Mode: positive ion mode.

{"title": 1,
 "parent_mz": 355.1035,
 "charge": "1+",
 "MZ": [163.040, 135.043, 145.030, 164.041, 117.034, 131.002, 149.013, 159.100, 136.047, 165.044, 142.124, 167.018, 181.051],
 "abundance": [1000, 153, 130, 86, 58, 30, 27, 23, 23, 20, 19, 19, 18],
 "ann": ["C9H7O3+", "C8H7O2+", "", "", "C8H5O+", "", "", "", "", "", "", "", ""]}
Interpretation: [M+H]+, C16H18O9, Oc1cc(C=CC(=O)OC2CC(O)(C(=O)O)CC(O)C2O)ccc1O, Chlorogenic Acid [level 2] The isomer Cryptochlorogenic acid (O=C(C=Cc1ccc(O)c(O)c1)OC1C(O)CC(O)(C(=O)O)CC1O) fits about as well. Class: Organic oxygen compounds > Organooxygen compounds. It comes off at 126 s.

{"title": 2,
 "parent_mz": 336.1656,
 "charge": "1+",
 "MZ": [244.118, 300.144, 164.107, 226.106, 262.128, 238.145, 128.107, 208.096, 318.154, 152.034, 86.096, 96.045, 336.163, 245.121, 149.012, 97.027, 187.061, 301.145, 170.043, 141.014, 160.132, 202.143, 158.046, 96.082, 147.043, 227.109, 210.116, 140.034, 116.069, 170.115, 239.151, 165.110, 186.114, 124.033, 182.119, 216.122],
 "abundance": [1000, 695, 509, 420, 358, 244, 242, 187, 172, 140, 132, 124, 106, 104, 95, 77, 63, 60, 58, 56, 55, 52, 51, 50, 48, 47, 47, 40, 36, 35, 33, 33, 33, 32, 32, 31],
 "ann": ["C11H18NO5+", "C14H22NO6+", "C10H14NO+", "C11H16NO4+", "C11H20NO6+", "C13H20NO3+", "C7H14NO+", "C11H14NO3+", "C14H24NO7+", "C7H6NO3+", "C5H12N+", "C5H6NO+", "precursor", "", "", "", "C8H11O5+", "", "", "", "C8H18NO2+", "C10H20NO3+", "", "C6H10N+", "C9H7O2+", "", "", "", "", "", "", "", "", "", "", ""]}
Interpretation: Likely formula C14H25NO8 ([M+H]+, ion C14H26NO8+). Confidence 0.97. It comes off at 169 s.

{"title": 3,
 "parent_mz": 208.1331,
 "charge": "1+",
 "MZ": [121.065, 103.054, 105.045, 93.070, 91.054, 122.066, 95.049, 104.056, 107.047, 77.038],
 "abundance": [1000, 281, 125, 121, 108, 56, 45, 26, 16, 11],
 "ann": ["C8H9O+", "C8H7+", "", "C7H9+", "C7H7+", "", "C6H7O+", "", "", ""]}
Interpretation: Ion formula C12H18NO2+; adduct and structure open. Confidence 1.00. It comes off at 30 s.

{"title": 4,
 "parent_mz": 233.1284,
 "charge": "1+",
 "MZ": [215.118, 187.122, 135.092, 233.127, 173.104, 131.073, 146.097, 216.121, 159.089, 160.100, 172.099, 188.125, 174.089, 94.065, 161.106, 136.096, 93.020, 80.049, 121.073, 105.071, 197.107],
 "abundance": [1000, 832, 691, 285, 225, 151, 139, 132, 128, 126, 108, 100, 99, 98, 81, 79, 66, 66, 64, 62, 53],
 "ann": ["C13H15N2O+", "C12H15N2+", "C8H11N2+", "precursor", "", "C9H9N+•", "C10H12N+", "", "", "C10H12N2+•", "C11H12N2+•", "", "", "C6H8N+", "", "", "", "C5H6N+", "", "C8H9+", "C13H13N2+"]}
Interpretation: Likely formula C13H16N2O2 ([M+H]+, ion C13H17N2O2+). Confidence 0.96. It comes off at 229 s.
Chance of each structure for C13H16N2O2 [M+H]+: Cc1nc(C)c(Cc2ccc(CO)o2)nc1C (in silico) (12%); 1-(furan-2-yl)-2-(3,5,6-trimethylpyrazin-2-yl)ethanol, Cc1nc(C)c(CC(O)c2ccco2)nc1C (4%); none of these (84%)

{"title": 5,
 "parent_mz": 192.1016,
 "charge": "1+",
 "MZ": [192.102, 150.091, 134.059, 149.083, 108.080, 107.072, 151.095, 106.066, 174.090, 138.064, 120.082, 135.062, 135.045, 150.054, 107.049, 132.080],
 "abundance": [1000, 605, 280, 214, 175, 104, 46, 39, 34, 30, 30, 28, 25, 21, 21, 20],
 "ann": ["precursor", "C9H12NO+", "C8H8NO+", "C9H11NO+•", "C7H10N+", "", "", "", "C11H12NO+", "", "", "", "", "", "", ""]}
Interpretation: Ion formula C11H14NO2+; adduct and structure open. Confidence 1.00. It comes off at 161 s.

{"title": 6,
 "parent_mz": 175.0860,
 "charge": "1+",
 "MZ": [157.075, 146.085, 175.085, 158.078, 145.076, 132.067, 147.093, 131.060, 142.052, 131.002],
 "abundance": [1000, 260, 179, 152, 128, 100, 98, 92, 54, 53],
 "ann": ["C10H9N2+", "C9H10N2+•", "precursor", "", "C9H9N2+", "", "", "C8H7N2+", "", ""]}
Interpretation: Likely formula C10H10N2O ([M+H]+, ion C10H11N2O+). Confidence 0.88. It comes off at 80 s.
Chance of each structure for C10H10N2O [M+H]+: 2,3-dihydro-1H-pyrrolo[1,2-a]benzimidazol-2-ol, OC1Cc2nc3ccccc3n2C1 (15%); 3-(1H-benzimidazol-2-yl)prop-2-en-1-ol, OCC=Cc1nc2ccccc2[nH]1 (4%); none of these (81%)

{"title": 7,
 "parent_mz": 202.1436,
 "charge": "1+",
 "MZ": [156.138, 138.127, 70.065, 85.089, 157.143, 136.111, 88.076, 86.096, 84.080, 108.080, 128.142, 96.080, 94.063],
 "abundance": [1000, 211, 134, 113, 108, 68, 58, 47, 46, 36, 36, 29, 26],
 "ann": ["C9H18NO+", "C9H16N+", "C4H8N+", "", "", "", "C4H10NO+", "C5H12N+", "C5H10N+", "", "", "", ""]}
Interpretation: Likely formula C10H19NO3 ([M+H]+, ion C10H20NO3+). Confidence 0.97. It comes off at 27 s.
Chance of each structure for C10H19NO3 [M+H]+: CC(=O)C(C)NC(CC(C)C)C(=O)O (in silico) (8%); CCC(C)C(NC(C)C(C)=O)C(=O)O (in silico) (7%); none of these (85%)

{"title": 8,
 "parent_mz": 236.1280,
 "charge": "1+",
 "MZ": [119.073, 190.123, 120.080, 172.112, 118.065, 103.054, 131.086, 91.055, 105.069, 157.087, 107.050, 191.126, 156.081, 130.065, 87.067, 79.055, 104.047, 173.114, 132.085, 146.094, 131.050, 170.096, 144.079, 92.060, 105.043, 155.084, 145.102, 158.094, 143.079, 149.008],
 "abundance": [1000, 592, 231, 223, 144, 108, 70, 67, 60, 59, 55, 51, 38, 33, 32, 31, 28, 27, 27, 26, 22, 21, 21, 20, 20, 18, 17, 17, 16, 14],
 "ann": ["C8H9N+•", "C12H16NO+", "", "C12H14N+", "C8H8N+", "C8H7+", "C10H11+", "", "", "", "", "", "", "", "", "", "", "", "", "", "", "", "", "", "", "", "", "", "", ""]}
Interpretation: Likely formula C13H17NO3 ([M+H]+, ion C13H18NO3+). Likely class: Carboxylic acids and derivatives. Confidence 0.94. It comes off at 61 s.
Chance of each structure for C13H17NO3 [M+H]+: CC(=O)C(C)NC(Cc1ccccc1)C(=O)O (in silico) (19%); none of these (81%)

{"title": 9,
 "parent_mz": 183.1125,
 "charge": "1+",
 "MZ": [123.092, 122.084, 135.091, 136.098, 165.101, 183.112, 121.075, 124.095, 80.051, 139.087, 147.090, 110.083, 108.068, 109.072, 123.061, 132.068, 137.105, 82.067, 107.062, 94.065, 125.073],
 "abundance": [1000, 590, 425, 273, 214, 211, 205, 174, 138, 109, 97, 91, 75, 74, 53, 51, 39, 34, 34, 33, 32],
 "ann": ["C7H11N2+", "C7H10N2+•", "C8H11N2+", "", "", "precursor", "C7H9N2+", "", "", "C7H11N2O+", "", "", "", "", "", "", "", "", "", "", ""]}
Interpretation: Likely formula C9H14N2O2 ([M+H]+, ion C9H15N2O2+). Likely class: Diazines. Confidence 0.91. It comes off at 56 s.
Chance of each structure for C9H14N2O2 [M+H]+: Cc1cnc(C)c(CC(O)CO)n1 (in silico) (6%); Cc1cnc(CC(O)CO)c(C)n1 (in silico) (4%); 3-(5,6-dimethylpyrazin-2-yl)propane-1,2-diol, Cc1ncc(CC(O)CO)nc1C (in silico) (4%); none of these (86%)

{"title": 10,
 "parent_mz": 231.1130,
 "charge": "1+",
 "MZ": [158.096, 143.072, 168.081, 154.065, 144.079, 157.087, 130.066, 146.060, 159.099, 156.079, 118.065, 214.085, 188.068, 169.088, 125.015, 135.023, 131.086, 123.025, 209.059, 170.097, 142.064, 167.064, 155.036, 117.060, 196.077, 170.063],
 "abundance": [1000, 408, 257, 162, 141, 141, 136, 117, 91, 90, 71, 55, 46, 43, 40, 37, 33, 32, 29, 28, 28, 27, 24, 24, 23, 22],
 "ann": ["C11H12N+", "C10H9N+•", "C12H10N+", "C11H8N+", "", "", "C9H8N+ indolylmethyl (quinolinium)", "C9H8NO+", "", "", "C8H8N+", "", "", "", "", "", "", "", "", "C12H12N+", "C10H8N+", "", "", "", "", ""]}
Interpretation: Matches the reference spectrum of Tetrahydroharman-3-carboxylic acid. Formula C13H14N2O2, ion [M+H]+, structure CC1NC(C(=O)O)Cc2c1[nH]c1ccccc21. (Alkaloids and derivatives / Harmala alkaloids). It comes off at 157 s.

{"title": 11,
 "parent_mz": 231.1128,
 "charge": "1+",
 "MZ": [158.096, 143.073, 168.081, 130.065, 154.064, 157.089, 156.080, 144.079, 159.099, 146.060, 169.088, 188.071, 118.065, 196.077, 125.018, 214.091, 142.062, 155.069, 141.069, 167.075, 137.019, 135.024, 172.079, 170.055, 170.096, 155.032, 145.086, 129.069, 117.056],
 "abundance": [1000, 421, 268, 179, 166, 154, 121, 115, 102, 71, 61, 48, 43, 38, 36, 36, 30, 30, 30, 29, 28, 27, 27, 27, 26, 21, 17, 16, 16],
 "ann": ["C11H12N+", "C10H9N+•", "C12H10N+", "C9H8N+ indolylmethyl (quinolinium)", "C11H8N+", "C11H11N+•", "C11H10N+", "", "", "C9H8NO+", "", "C11H10NO2+", "C8H8N+", "", "", "", "", "", "", "", "", "", "", "", "C12H12N+", "", "", "", ""]}
Interpretation: C13H14N2O2, seen as [M+H]+. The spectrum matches Tetrahydroharman-3-carboxylic acid, CC1NC(C(=O)O)Cc2c1[nH]c1ccccc21 (MSI level 2). It comes off at 112 s.

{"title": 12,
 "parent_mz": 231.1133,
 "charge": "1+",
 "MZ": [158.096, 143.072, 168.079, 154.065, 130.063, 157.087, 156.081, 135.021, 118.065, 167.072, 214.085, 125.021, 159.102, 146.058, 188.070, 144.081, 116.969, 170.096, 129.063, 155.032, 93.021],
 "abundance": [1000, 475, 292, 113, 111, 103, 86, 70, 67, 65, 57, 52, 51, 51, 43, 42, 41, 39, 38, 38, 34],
 "ann": ["C11H12N+", "", "", "C11H8N+", "", "", "C11H10N+", "", "C8H8N+", "", "C13H12NO2+", "", "", "", "C11H10NO2+", "C10H10N+", "", "C12H12N+", "", "", ""]}
Interpretation: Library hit: Tetrahydroharman-3-carboxylic acid; C13H14N2O2; [M+H]+; [nH]1c2c(c3ccccc13)CC(C(=O)O)NC2C. Belongs to Harmala alkaloids. It comes off at 157 s.

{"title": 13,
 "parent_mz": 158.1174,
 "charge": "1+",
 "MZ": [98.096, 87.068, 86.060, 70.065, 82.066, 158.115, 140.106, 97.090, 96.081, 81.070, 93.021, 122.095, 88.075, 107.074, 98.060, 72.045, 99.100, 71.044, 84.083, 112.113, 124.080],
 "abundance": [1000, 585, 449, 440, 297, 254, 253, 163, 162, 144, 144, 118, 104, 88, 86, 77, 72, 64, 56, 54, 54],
 "ann": ["C6H12N+", "", "C4H8NO+", "C4H8N+", "C5H8N+", "", "C8H14NO+", "", "C6H10N+", "C6H9+", "", "", "C4H10NO+", "", "C5H8NO+", "C3H6NO+", "", "", "", "C7H14N+", ""]}
Interpretation: Likely formula C8H15NO2 ([M+H]+, ion C8H16NO2+). Confidence 0.82. It comes off at 51 s.

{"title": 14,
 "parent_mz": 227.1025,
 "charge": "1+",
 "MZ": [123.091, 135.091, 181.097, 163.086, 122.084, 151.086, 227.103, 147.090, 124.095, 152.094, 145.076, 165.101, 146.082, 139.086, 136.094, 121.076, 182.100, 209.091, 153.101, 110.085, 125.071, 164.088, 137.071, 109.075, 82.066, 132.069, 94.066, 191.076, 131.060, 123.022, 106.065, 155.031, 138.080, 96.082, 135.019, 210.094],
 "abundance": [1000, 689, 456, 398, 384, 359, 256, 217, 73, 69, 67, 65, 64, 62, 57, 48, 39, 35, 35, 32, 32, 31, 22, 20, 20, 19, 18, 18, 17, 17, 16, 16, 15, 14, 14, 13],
 "ann": ["C7H11N2+", "C8H11N2+", "C9H13N2O2+", "C9H11N2O+", "C7H10N2+•", "C8H11N2O+", "precursor", "", "", "", "C9H9N2+", "C9H13N2O+", "C6H12NO3+", "C7H11N2O+", "", "C7H9N2+", "", "", "", "", "", "", "", "", "", "", "", "", "", "", "", "", "", "", "", ""]}
Interpretation: Likely formula C10H14N2O4 ([M+H]+, ion C10H15N2O4+). Confidence 1.00. It comes off at 53 s.

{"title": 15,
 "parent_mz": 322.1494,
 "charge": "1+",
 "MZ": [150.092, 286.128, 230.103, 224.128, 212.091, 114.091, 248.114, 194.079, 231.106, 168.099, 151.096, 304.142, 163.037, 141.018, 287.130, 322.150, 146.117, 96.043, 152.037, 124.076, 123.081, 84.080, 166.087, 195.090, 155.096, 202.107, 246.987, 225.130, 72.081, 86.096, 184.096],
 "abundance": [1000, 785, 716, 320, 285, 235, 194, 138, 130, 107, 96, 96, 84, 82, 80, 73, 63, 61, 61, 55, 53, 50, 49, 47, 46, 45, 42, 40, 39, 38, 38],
 "ann": ["C9H12NO+", "C13H20NO6+", "C10H16NO5+", "C12H18NO3+", "C10H14NO4+", "C6H12NO+", "C10H18NO6+", "", "", "", "", "", "", "C6H5O4+", "", "precursor", "C7H16NO2+", "C5H6NO+", "", "C7H10NO+", "C8H11O+", "", "", "", "", "C9H16NO4+", "", "", "", "", ""]}
Interpretation: Likely formula C13H23NO8 ([M+H]+, ion C13H24NO8+). Confidence 0.93. It comes off at 66 s.

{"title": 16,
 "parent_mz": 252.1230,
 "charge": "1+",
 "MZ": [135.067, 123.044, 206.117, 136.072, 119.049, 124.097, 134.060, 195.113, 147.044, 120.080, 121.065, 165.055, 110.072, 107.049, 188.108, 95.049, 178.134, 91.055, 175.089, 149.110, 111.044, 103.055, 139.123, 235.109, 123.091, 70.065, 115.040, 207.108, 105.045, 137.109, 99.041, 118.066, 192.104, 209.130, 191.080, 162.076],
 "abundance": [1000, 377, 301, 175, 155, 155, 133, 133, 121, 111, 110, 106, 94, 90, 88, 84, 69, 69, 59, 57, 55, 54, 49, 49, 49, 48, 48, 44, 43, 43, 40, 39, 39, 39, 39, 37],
 "ann": ["C8H9NO+•", "C7H7O2+", "C12H16NO2+", "", "C8H7O+", "", "C8H8NO+", "", "C9H7O2+", "C8H10N+", "C8H9O+", "C9H9O3+", "", "C7H7O+", "C12H14NO+", "C6H7O+", "", "C7H7+", "", "", "C6H7O2+", "C8H7+", "", "", "", "C4H8N+", "", "", "", "", "", "", "", "", "", ""]}
Interpretation: Likely formula C13H17NO4 ([M+H]+, ion C13H18NO4+). Likely class: Carboxylic acids and derivatives. Confidence 0.94. It comes off at 26 s.
Chance of each structure for C13H17NO4 [M+H]+: CC(=O)C(C)NC(Cc1ccc(O)cc1)C(=O)O (in silico) (15%); O=C(O)C(Cc1ccc(O)cc1)NCC=CCO (in silico) (3%); none of these (82%)

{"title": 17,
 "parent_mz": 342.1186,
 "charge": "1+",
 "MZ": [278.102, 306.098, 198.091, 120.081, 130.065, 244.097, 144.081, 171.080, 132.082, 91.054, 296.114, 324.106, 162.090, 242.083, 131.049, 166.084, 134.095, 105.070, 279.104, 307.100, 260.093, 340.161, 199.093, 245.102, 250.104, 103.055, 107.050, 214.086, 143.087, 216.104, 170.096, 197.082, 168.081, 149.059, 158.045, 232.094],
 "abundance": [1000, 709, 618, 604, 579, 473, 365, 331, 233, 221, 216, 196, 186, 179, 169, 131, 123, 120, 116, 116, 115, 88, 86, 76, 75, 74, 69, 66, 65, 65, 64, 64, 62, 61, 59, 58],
 "ann": ["C14H16NO5+", "C15H16NO6+", "C13H12NO+", "C8H10N+", "C9H8N+", "C14H14NO3+", "C10H10N+", "C12H11O+", "", "C7H7+", "C14H18NO6+", "C15H18NO7+", "", "", "C9H7O+", "", "", "C8H9+", "", "", "C14H14NO4+", "", "", "", "", "", "", "C13H12NO2+", "", "", "C12H12N+", "", "C12H10N+", "C9H9O2+", "C6H8NO4+", ""]}
Interpretation: Likely formula C15H19NO8 ([M+H]+, ion C15H20NO8+). Likely class: Carboxylic acids and derivatives. Confidence 0.99. It comes off at 31 s.
Chance of each structure for C15H19NO8 [M+H]+: O=C(O)C(Cc1ccccc1)NCC(=O)C(O)C(O)C(O)C(=O)O (13%); O=C(O)C(Cc1ccccc1)NC(=O)C1OC(O)C(O)C(O)C1O (in silico) (11%); none of these (76%)

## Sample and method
Source given for the study: food metagenome
Instrument: maXis
Study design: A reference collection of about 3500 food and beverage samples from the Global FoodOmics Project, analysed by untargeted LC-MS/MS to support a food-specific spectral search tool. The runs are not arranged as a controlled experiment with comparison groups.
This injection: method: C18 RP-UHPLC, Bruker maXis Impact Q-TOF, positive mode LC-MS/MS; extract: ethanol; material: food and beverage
Title: Global Foodomics dataset 3500
